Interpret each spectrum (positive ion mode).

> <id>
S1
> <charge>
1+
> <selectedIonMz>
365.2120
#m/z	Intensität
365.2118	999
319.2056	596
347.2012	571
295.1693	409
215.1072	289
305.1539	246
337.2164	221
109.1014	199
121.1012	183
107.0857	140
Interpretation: Ion formula probably C24H29O3+. RT = 783 s.
Peak formulas, by exact mass: m/z 107.0857 C8H11+; m/z 109.1014 C8H13+; m/z 121.1012 C9H13+; m/z 215.1072 C14H15O2+; m/z 295.1693 C20H23O2+ (loss of C4H6O); m/z 305.1539 C21H21O2+ (loss of C3H8O); m/z 319.2056 C23H27O+ (loss of CH2O2); m/z 337.2164 C23H29O2+ (loss of CO); m/z 347.2012 C24H27O2+ (loss of H2O); m/z 365.2118 C24H29O3+ precursor

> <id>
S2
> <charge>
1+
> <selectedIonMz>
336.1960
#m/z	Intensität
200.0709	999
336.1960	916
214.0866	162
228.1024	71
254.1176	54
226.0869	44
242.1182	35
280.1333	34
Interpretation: Ion formula C22H26NO2+; adduct and structure open. RT = 761 s.
Peak formulas, by exact mass: m/z 200.0709 C12H10NO2+; m/z 214.0866 C13H12NO2+; m/z 226.0869 C14H12NO2+; m/z 228.1024 C14H14NO2+; m/z 254.1176 C16H16NO2+ (loss of C6H10); m/z 336.1960 C22H26NO2+ precursor

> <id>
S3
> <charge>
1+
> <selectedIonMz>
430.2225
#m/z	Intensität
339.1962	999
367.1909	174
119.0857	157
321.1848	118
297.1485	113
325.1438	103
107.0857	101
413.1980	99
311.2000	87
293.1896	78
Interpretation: Ion C24H32NO6+, likely [M+NH4]+ of C24H28O6; structure open. RT = 722 s.
Peak formulas, by exact mass: m/z 107.0857 C8H11+; m/z 119.0857 C9H11+; m/z 293.1896 C21H25O+; m/z 297.1485 C19H21O3+; m/z 311.2000 C21H27O2+; m/z 321.1848 C22H25O2+; m/z 325.1438 C20H21O4+; m/z 339.1962 C22H27O3+ (loss of C2H5NO3); m/z 367.1909 C23H27O4+ (loss of CH5NO2); m/z 413.1980 C24H29O6+ (loss of NH3)

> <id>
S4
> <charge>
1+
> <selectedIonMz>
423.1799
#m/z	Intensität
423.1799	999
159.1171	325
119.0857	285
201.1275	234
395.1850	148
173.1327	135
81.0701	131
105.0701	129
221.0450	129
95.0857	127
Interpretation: Ion formula probably C25H27O6+. RT = 767 s.
Peak formulas, by exact mass: m/z 81.0701 C6H9+; m/z 95.0857 C7H11+; m/z 105.0701 C8H9+; m/z 119.0857 C9H11+; m/z 159.1171 C12H15+; m/z 173.1327 C13H17+; m/z 201.1275 C14H17O+; m/z 221.0450 C11H9O5+; m/z 395.1850 C24H27O5+ (loss of CO); m/z 423.1799 C25H27O6+ precursor

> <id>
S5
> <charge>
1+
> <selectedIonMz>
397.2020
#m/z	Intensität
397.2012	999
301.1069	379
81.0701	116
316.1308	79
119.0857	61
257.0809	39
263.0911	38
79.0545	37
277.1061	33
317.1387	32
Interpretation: Ion formula probably C24H29O5+. RT = 713 s.
Peak formulas, by exact mass: m/z 79.0545 C6H7+; m/z 81.0701 C6H9+; m/z 119.0857 C9H11+; m/z 257.0809 C15H13O4+; m/z 263.0911 C14H15O5+; m/z 277.1061 C15H17O5+; m/z 301.1069 C17H17O5+ (loss of C7H12); m/z 316.1308 C18H20O5+•; m/z 317.1387 C18H21O5+ (loss of C6H8); m/z 397.2012 C24H29O5+ precursor

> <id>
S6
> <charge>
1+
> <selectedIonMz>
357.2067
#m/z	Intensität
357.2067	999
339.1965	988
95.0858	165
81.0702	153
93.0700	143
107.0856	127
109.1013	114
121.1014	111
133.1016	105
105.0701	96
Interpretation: Level 4: C22H29O4+. RT = 743 s.
Peak formulas, by exact mass: m/z 81.0702 C6H9+; m/z 93.0700 C7H9+; m/z 95.0858 C7H11+; m/z 105.0701 C8H9+; m/z 107.0856 C8H11+; m/z 109.1013 C8H13+; m/z 121.1014 C9H13+; m/z 133.1016 C10H13+; m/z 339.1965 C22H27O3+ (loss of H2O); m/z 357.2067 C22H29O4+ precursor

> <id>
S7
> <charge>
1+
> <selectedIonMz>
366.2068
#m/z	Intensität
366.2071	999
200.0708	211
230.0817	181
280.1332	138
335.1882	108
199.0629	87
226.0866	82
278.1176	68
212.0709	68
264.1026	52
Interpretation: Ion formula C23H28NO3+; adduct and structure open. RT = 765 s.
Peak formulas, by exact mass: m/z 199.0629 C12H9NO2+•; m/z 200.0708 C12H10NO2+; m/z 212.0709 C13H10NO2+; m/z 226.0866 C14H12NO2+; m/z 230.0817 C13H12NO3+; m/z 264.1026 C17H14NO2+; m/z 278.1176 C18H16NO2+ (loss of C5H12O); m/z 280.1332 C18H18NO2+ (loss of C5H10O); m/z 335.1882 C22H25NO2+•; m/z 366.2071 C23H28NO3+ precursor

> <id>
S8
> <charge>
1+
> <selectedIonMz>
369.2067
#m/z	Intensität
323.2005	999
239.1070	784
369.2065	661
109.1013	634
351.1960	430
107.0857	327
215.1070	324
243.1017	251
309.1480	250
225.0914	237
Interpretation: Precursor ion composition C23H29O4+; no structure assigned. RT = 729 s.
Peak formulas, by exact mass: m/z 107.0857 C8H11+; m/z 109.1013 C8H13+; m/z 215.1070 C14H15O2+; m/z 225.0914 C15H13O2+; m/z 239.1070 C16H15O2+; m/z 243.1017 C15H15O3+; m/z 309.1480 C20H21O3+ (loss of C3H8O); m/z 323.2005 C22H27O2+ (loss of CH2O2); m/z 351.1960 C23H27O3+ (loss of H2O); m/z 369.2065 C23H29O4+ precursor

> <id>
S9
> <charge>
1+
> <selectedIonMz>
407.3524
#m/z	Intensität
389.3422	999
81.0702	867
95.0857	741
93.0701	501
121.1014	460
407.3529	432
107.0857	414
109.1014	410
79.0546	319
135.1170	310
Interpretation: Ion formula C26H47O3+; adduct and structure open. RT = 708 s.
Peak formulas, by exact mass: m/z 79.0546 C6H7+; m/z 81.0702 C6H9+; m/z 93.0701 C7H9+; m/z 95.0857 C7H11+; m/z 107.0857 C8H11+; m/z 109.1014 C8H13+; m/z 121.1014 C9H13+; m/z 135.1170 C10H15+; m/z 389.3422 C26H45O2+ (loss of H2O); m/z 407.3529 C26H47O3+ precursor

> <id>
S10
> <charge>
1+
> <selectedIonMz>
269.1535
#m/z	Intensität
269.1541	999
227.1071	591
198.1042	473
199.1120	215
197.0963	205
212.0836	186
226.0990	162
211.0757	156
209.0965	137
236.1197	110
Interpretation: Ion formula C18H21O2+; adduct and structure open. RT = 775 s.
Peak formulas, by exact mass: m/z 197.0963 C14H13O+ (loss of C4H8O); m/z 198.1042 C14H14O+•; m/z 199.1120 C14H15O+ (loss of C4H6O); m/z 209.0965 C15H13O+ (loss of C3H8O); m/z 211.0757 C14H11O2+ (loss of C4H10); m/z 212.0836 C14H12O2+•; m/z 226.0990 C15H14O2+•; m/z 227.1071 C15H15O2+ (loss of C3H6); m/z 236.1197 C17H16O+•; m/z 269.1541 C18H21O2+ precursor

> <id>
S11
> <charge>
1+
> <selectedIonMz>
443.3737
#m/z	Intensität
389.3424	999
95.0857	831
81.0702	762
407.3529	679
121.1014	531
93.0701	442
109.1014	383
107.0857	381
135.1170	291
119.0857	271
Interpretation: Ion formula probably C26H51O5+. RT = 708 s.
Peak formulas, by exact mass: m/z 81.0702 C6H9+; m/z 93.0701 C7H9+; m/z 95.0857 C7H11+; m/z 107.0857 C8H11+; m/z 109.1014 C8H13+; m/z 119.0857 C9H11+; m/z 121.1014 C9H13+; m/z 135.1170 C10H15+; m/z 389.3424 C26H45O2+ (loss of 3 H2O); m/z 407.3529 C26H47O3+ (loss of 2 H2O)

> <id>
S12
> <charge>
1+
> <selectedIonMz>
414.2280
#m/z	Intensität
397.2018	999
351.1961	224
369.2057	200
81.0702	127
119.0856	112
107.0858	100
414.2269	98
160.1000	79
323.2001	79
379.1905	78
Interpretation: Ion formula probably C24H32NO5+. RT = 713 s.
Peak formulas, by exact mass: m/z 81.0702 C6H9+; m/z 107.0858 C8H11+; m/z 119.0856 C9H11+; m/z 323.2001 C22H27O2+ (loss of C2H5NO3); m/z 351.1961 C23H27O3+ (loss of CH5NO2); m/z 369.2057 C23H29O4+ (loss of CH3NO); m/z 379.1905 C24H27O4+ (loss of H2O + NH3); m/z 397.2018 C24H29O5+ (loss of NH3); m/z 414.2269 C24H32NO5+ precursor

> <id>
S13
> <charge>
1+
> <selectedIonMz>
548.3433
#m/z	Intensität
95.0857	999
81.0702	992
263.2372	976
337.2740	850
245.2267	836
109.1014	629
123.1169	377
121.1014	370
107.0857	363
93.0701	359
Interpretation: Ion C27H50NO10+, likely [M+NH4]+ of C27H46O10; structure open. Likely class: Fatty Acyls. RT = 772 s.
Peak formulas, by exact mass: m/z 81.0702 C6H9+; m/z 93.0701 C7H9+; m/z 95.0857 C7H11+; m/z 107.0857 C8H11+; m/z 109.1014 C8H13+; m/z 121.1014 C9H13+; m/z 123.1169 C9H15+; m/z 245.2267 C18H29+; m/z 263.2372 C18H31O+; m/z 337.2740 C21H37O3+

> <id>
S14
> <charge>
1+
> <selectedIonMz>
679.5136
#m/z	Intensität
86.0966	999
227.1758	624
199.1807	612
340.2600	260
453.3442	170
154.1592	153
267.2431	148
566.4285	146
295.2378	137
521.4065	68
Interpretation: Ion C36H67N6O6+, likely [M+H]+ of C36H66N6O6; structure open. RT = 763 s.
Ranked candidates for C36H66N6O6 [M+H]+: CC(C)CC1NC(=O)C(CC(C)C)NC(=O)C(CC(C)C)NC(=O)C(CC(C)C)NC(=O)C(CC(C)C)NC(=O)C(CC(C)C)NC1=O 30%; not listed 70%
Peak formulas, by exact mass: m/z 86.0966 C5H12N+; m/z 154.1592 C10H20N+; m/z 199.1807 C11H23N2O+; m/z 227.1758 C12H23N2O2+; m/z 267.2431 C16H31N2O+; m/z 295.2378 C17H31N2O2+; m/z 340.2600 C18H34N3O3+; m/z 453.3442 C24H45N4O4+; m/z 521.4065 C29H53N4O4+; m/z 566.4285 C30H56N5O5+

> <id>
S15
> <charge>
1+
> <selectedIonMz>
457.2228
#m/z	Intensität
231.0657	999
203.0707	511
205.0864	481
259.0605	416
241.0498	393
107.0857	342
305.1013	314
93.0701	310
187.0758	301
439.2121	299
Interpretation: Ion formula probably C26H33O7+. RT = 699 s.
Peak formulas, by exact mass: m/z 93.0701 C7H9+; m/z 107.0857 C8H11+; m/z 187.0758 C12H11O2+; m/z 203.0707 C12H11O3+; m/z 205.0864 C12H13O3+; m/z 231.0657 C13H11O4+; m/z 241.0498 C14H9O4+; m/z 259.0605 C14H11O5+; m/z 305.1013 C16H17O6+; m/z 439.2121 C26H31O6+ (loss of H2O)

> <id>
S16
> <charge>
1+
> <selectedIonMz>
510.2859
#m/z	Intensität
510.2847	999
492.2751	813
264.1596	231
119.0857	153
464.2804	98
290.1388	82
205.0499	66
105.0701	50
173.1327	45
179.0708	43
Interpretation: Ion formula C30H40NO6+; adduct and structure open. RT = 748 s.
Peak formulas, by exact mass: m/z 105.0701 C8H9+; m/z 119.0857 C9H11+; m/z 173.1327 C13H17+; m/z 179.0708 C10H11O3+; m/z 205.0499 C11H9O4+; m/z 264.1596 C15H22NO3+; m/z 290.1388 C16H20NO4+; m/z 464.2804 C29H38NO4+ (loss of CH2O2); m/z 492.2751 C30H38NO5+ (loss of H2O); m/z 510.2847 C30H40NO6+ precursor

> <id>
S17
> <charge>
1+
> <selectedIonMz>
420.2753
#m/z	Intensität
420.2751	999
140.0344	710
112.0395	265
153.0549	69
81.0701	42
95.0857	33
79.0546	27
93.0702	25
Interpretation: Ion formula C24H38NO5+; adduct and structure open. RT = 728 s.
Peak formulas, by exact mass: m/z 81.0701 C6H9+; m/z 95.0857 C7H11+; m/z 112.0395 C5H6NO2+; m/z 140.0344 C6H6NO3+; m/z 153.0549 C8H9O3+; m/z 420.2751 C24H38NO5+ precursor

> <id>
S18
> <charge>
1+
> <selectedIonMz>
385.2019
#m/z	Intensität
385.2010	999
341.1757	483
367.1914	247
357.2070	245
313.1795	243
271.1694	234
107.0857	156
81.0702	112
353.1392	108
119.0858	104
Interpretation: Level 4: C23H29O5+. RT = 712 s.
Peak formulas, by exact mass: m/z 81.0702 C6H9+; m/z 107.0857 C8H11+; m/z 119.0858 C9H11+; m/z 271.1694 C18H23O2+; m/z 313.1795 C20H25O3+ (loss of C3H4O2); m/z 341.1757 C21H25O4+ (loss of C2H4O); m/z 357.2070 C22H29O4+ (loss of CO); m/z 367.1914 C23H27O4+ (loss of H2O); m/z 385.2010 C23H29O5+ precursor

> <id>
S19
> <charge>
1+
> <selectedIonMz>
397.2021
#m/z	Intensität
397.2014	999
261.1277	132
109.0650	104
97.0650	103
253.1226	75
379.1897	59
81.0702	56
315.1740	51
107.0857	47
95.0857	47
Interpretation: Formula only (level 4): ion C24H29O5+; adduct uncertain. RT = 750 s.
Peak formulas, by exact mass: m/z 81.0702 C6H9+; m/z 95.0857 C7H11+; m/z 97.0650 C6H9O+; m/z 107.0857 C8H11+; m/z 109.0650 C7H9O+; m/z 253.1226 C17H17O2+; m/z 261.1277 C19H17O+; m/z 315.1740 C23H23O+ (loss of CH6O4); m/z 379.1897 C24H27O4+ (loss of H2O); m/z 397.2014 C24H29O5+ precursor

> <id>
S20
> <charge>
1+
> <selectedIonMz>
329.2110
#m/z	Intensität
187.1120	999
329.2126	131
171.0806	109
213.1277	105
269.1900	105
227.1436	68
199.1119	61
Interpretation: Ion formula C21H29O3+; adduct and structure open. RT = 786 s.
Peak formulas, by exact mass: m/z 171.0806 C12H11O+; m/z 187.1120 C13H15O+; m/z 199.1119 C14H15O+; m/z 213.1277 C15H17O+; m/z 227.1436 C16H19O+; m/z 269.1900 C19H25O+ (loss of C2H4O2); m/z 329.2126 C21H29O3+ precursor

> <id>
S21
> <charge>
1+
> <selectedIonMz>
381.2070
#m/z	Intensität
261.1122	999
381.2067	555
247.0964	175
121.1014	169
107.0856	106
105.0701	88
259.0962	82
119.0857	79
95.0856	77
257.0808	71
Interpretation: Level 4: C24H29O4+. RT = 728 s.
Peak formulas, by exact mass: m/z 95.0856 C7H11+; m/z 105.0701 C8H9+; m/z 107.0856 C8H11+; m/z 119.0857 C9H11+; m/z 121.1014 C9H13+; m/z 247.0964 C14H15O4+; m/z 257.0808 C15H13O4+; m/z 259.0962 C15H15O4+; m/z 261.1122 C15H17O4+; m/z 381.2067 C24H29O4+ precursor

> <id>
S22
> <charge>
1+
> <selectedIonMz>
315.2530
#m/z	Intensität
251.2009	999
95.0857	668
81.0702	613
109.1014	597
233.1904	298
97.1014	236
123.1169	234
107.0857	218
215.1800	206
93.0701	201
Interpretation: Ion C18H35O4+, likely [M+H]+ of C18H34O4; structure open. RT = 702 s.
Peak formulas, by exact mass: m/z 81.0702 C6H9+; m/z 93.0701 C7H9+; m/z 95.0857 C7H11+; m/z 97.1014 C7H13+; m/z 107.0857 C8H11+; m/z 109.1014 C8H13+; m/z 123.1169 C9H15+; m/z 215.1800 C16H23+; m/z 233.1904 C16H25O+ (loss of C2H10O3); m/z 251.2009 C16H27O2+ (loss of C2H8O2)

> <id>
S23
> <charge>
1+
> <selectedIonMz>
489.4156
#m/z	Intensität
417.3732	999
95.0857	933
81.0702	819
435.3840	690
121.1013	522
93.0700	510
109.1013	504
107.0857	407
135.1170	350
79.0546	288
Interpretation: Ion C28H57O6+, likely [M+H]+ of C28H56O6; structure open. RT = 755 s.
Ranked candidates for C28H56O6 [M+H]+: Tetrasclerol G, CCCCCCCCCCCCCC(O)C(O)CCC(O)C(O)CCCCCCCCC(=O)O 21%; cyclooctacosane-1,1,2,2,3,3-hexol, OC1(O)CCCCCCCCCCCCCCCCCCCCCCCCCC(O)(O)C1(O)O 4%; not listed 75%
Peak formulas, by exact mass: m/z 79.0546 C6H7+; m/z 81.0702 C6H9+; m/z 93.0700 C7H9+; m/z 95.0857 C7H11+; m/z 107.0857 C8H11+; m/z 109.1013 C8H13+; m/z 121.1013 C9H13+; m/z 135.1170 C10H15+; m/z 417.3732 C28H49O2+ (loss of H8O4); m/z 435.3840 C28H51O3+ (loss of 3 H2O)

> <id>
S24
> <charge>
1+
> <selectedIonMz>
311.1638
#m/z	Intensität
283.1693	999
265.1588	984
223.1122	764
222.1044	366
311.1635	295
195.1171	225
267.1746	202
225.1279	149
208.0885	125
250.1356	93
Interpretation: Ion formula C20H23O3+; adduct and structure open. RT = 735 s.
Peak formulas, by exact mass: m/z 195.1171 C15H15+; m/z 208.0885 C15H12O+•; m/z 222.1044 C16H14O+•; m/z 223.1122 C16H15O+ (loss of C4H8O2); m/z 225.1279 C16H17O+ (loss of C4H6O2); m/z 265.1588 C19H21O+ (loss of CH2O2); m/z 267.1746 C19H23O+ (loss of CO2); m/z 283.1693 C19H23O2+ (loss of CO); m/z 311.1635 C20H23O3+ precursor

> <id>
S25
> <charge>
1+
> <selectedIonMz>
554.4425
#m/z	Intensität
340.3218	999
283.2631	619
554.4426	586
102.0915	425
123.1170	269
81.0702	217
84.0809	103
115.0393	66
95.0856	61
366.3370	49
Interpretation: Ion formula C32H60NO6+; adduct and structure open. Likely class: Fatty Acyls. RT = 710 s.
Peak formulas, by exact mass: m/z 81.0702 C6H9+; m/z 84.0809 C5H10N+; m/z 95.0856 C7H11+; m/z 102.0915 C5H12NO+; m/z 115.0393 C5H7O3+; m/z 123.1170 C9H15+; m/z 283.2631 C18H35O2+; m/z 340.3218 C21H42NO2+; m/z 366.3370 C23H44NO2+; m/z 554.4426 C32H60NO6+ precursor

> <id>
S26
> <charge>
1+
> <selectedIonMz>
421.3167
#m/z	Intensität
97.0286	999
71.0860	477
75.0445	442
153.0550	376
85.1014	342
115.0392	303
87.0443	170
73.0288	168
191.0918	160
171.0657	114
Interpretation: Ion C22H45O7+, likely [M+H]+ of C22H44O7; structure open. RT = 737 s.
Ranked candidates for C22H44O7 [M+H]+: CCCCCCCCCCCCCCOCC(O)COC1C(O)C(O)C(O)C1O (in silico) 14%; not listed 86%
Peak formulas, by exact mass: m/z 71.0860 C5H11+; m/z 73.0288 C3H5O2+; m/z 75.0445 C3H7O2+; m/z 85.1014 C6H13+; m/z 87.0443 C4H7O2+; m/z 97.0286 C5H5O2+; m/z 115.0392 C5H7O3+; m/z 153.0550 C8H9O3+; m/z 171.0657 C8H11O4+; m/z 191.0918 C8H15O5+

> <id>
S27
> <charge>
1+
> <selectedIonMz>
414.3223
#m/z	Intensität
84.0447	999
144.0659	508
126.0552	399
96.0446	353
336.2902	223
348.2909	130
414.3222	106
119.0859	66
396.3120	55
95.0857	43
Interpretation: Ion formula C23H44NO5+; adduct and structure open. RT = 740 s.
Peak formulas, by exact mass: m/z 84.0447 C4H6NO+; m/z 95.0857 C7H11+; m/z 96.0446 C5H6NO+; m/z 119.0859 C9H11+; m/z 126.0552 C6H8NO2+; m/z 144.0659 C6H10NO3+; m/z 336.2902 C21H38NO2+ (loss of C2H6O3); m/z 348.2909 C22H38NO2+ (loss of CH6O3); m/z 396.3120 C23H42NO4+ (loss of H2O); m/z 414.3222 C23H44NO5+ precursor

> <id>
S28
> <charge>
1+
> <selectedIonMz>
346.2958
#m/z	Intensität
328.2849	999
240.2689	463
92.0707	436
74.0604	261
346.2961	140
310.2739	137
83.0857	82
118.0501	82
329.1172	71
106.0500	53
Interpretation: Ion C19H40NO4+, likely [M+H]+ of C19H39NO4; structure open. Likely class: Fatty Acyls. RT = 762 s.
Ranked candidates for C19H39NO4 [M+H]+: CCCCCCCCCCCCCCC(O)C(=O)NC(CO)CO (in silico) 16%; not listed 84%
Peak formulas, by exact mass: m/z 74.0604 C3H8NO+; m/z 83.0857 C6H11+; m/z 92.0707 C3H10NO2+; m/z 106.0500 C3H8NO3+; m/z 118.0501 C4H8NO3+; m/z 240.2689 C16H34N+; m/z 310.2739 C19H36NO2+ (loss of 2 H2O); m/z 328.2849 C19H38NO3+ (loss of H2O); m/z 346.2961 C19H40NO4+ precursor

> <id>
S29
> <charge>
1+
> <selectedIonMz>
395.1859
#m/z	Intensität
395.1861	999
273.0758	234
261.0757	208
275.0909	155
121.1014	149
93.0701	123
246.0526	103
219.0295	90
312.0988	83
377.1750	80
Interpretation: Level 4: C24H27O5+. RT = 717 s.
Peak formulas, by exact mass: m/z 93.0701 C7H9+; m/z 121.1014 C9H13+; m/z 219.0295 C11H7O5+; m/z 246.0526 C13H10O5+•; m/z 261.0757 C14H13O5+; m/z 273.0758 C15H13O5+; m/z 275.0909 C15H15O5+; m/z 312.0988 C18H16O5+•; m/z 377.1750 C24H25O4+ (loss of H2O); m/z 395.1861 C24H27O5+ precursor

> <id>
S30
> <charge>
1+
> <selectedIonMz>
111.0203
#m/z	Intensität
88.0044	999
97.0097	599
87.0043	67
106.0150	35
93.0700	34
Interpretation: Unknown. RT = 756 s

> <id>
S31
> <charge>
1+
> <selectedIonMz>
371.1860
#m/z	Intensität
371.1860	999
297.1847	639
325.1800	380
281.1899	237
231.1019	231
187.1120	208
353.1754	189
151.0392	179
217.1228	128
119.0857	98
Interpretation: Ion formula probably C22H27O5+. RT = 720 s.
Peak formulas, by exact mass: m/z 119.0857 C9H11+; m/z 151.0392 C8H7O3+; m/z 187.1120 C13H15O+; m/z 217.1228 C14H17O2+; m/z 231.1019 C14H15O3+; m/z 281.1899 C20H25O+ (loss of C2H2O4); m/z 297.1847 C20H25O2+ (loss of C2H2O3); m/z 325.1800 C21H25O3+ (loss of CH2O2); m/z 353.1754 C22H25O4+ (loss of H2O); m/z 371.1860 C22H27O5+ precursor

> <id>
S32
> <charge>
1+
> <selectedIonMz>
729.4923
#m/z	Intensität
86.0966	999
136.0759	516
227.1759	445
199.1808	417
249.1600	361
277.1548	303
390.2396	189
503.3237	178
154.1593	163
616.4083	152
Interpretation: Ion C39H65N6O7+, likely [M+H]+ of C39H64N6O7; structure open. RT = 709 s.
Peak formulas, by exact mass: m/z 86.0966 C5H12N+; m/z 136.0759 C8H10NO+; m/z 154.1593 C10H20N+; m/z 199.1808 C11H23N2O+; m/z 227.1759 C12H23N2O2+; m/z 249.1600 C14H21N2O2+; m/z 277.1548 C15H21N2O3+; m/z 390.2396 C21H32N3O4+; m/z 503.3237 C27H43N4O5+; m/z 616.4083 C33H54N5O6+

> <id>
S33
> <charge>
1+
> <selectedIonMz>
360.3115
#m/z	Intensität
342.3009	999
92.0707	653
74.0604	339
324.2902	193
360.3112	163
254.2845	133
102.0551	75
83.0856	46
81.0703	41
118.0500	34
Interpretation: Ion C20H42NO4+, likely [M+H]+ of C20H41NO4; structure open. RT = 784 s.
Peak formulas, by exact mass: m/z 74.0604 C3H8NO+; m/z 81.0703 C6H9+; m/z 83.0856 C6H11+; m/z 92.0707 C3H10NO2+; m/z 102.0551 C4H8NO2+; m/z 254.2845 C17H36N+; m/z 324.2902 C20H38NO2+ (loss of 2 H2O); m/z 342.3009 C20H40NO3+ (loss of H2O); m/z 360.3112 C20H42NO4+ precursor

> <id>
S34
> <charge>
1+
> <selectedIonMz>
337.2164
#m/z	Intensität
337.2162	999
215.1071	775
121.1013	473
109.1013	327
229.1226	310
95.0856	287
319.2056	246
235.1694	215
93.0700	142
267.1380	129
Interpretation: Ion formula C23H29O2+; adduct and structure open. RT = 783 s.
Peak formulas, by exact mass: m/z 93.0700 C7H9+; m/z 95.0856 C7H11+; m/z 109.1013 C8H13+; m/z 121.1013 C9H13+; m/z 215.1071 C14H15O2+; m/z 229.1226 C15H17O2+; m/z 235.1694 C15H23O2+; m/z 267.1380 C18H19O2+ (loss of C5H10); m/z 319.2056 C23H27O+ (loss of H2O); m/z 337.2162 C23H29O2+ precursor

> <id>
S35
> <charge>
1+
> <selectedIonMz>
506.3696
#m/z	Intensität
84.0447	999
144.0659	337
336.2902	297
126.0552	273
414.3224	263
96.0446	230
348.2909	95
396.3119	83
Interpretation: Ion C26H52NO8+, likely [M+H]+ of C26H51NO8; structure open. RT = 738 s.
Peak formulas, by exact mass: m/z 84.0447 C4H6NO+; m/z 96.0446 C5H6NO+; m/z 126.0552 C6H8NO2+; m/z 144.0659 C6H10NO3+; m/z 396.3119 C23H42NO4+; m/z 414.3224 C23H44NO5+ (loss of C3H8O3)

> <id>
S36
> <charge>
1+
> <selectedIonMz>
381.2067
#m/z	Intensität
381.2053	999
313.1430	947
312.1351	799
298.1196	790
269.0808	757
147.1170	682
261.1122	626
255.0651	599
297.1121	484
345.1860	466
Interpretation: Ion formula probably C24H29O4+. RT = 787 s.
Peak formulas, by exact mass: m/z 147.1170 C11H15+; m/z 255.0651 C15H11O4+; m/z 261.1122 C15H17O4+; m/z 269.0808 C16H13O4+; m/z 297.1121 C18H17O4+ (loss of C6H12); m/z 298.1196 C18H18O4+•; m/z 312.1351 C19H20O4+•; m/z 313.1430 C19H21O4+ (loss of C5H8); m/z 345.1860 C24H25O2+ (loss of 2 H2O); m/z 381.2053 C24H29O4+ precursor

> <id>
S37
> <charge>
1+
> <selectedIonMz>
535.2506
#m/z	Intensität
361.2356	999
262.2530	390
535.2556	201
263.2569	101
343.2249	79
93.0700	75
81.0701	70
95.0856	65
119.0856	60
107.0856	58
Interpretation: Ion C26H40NaO10+, likely [M+Na]+ of C26H40O10; structure open. RT = 764 s.
Peak formulas, by exact mass: m/z 81.0701 C6H9+; m/z 93.0700 C7H9+; m/z 95.0856 C7H11+; m/z 107.0856 C8H11+; m/z 119.0856 C9H11+; m/z 343.2249 C20H32NaO3+; m/z 361.2356 C20H34NaO4+; m/z 535.2556 C26H40NaO10+ precursor

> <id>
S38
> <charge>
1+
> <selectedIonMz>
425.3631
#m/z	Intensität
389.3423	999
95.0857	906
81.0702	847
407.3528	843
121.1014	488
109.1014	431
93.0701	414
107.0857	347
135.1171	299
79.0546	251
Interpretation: Ion formula C26H49O4+; adduct and structure open. Likely class: Fatty Acyls. RT = 707 s.
Peak formulas, by exact mass: m/z 79.0546 C6H7+; m/z 81.0702 C6H9+; m/z 93.0701 C7H9+; m/z 95.0857 C7H11+; m/z 107.0857 C8H11+; m/z 109.1014 C8H13+; m/z 121.1014 C9H13+; m/z 135.1171 C10H15+; m/z 389.3423 C26H45O2+ (loss of 2 H2O); m/z 407.3528 C26H47O3+ (loss of H2O)

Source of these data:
Source given for the study: Solanum lycopersicum
Mass spectrometer: Q Exactive
Material: soil
Extract: methanol-water (1:1)
Method: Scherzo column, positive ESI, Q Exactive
Dataset: Tomato Endophyte Positive Mode
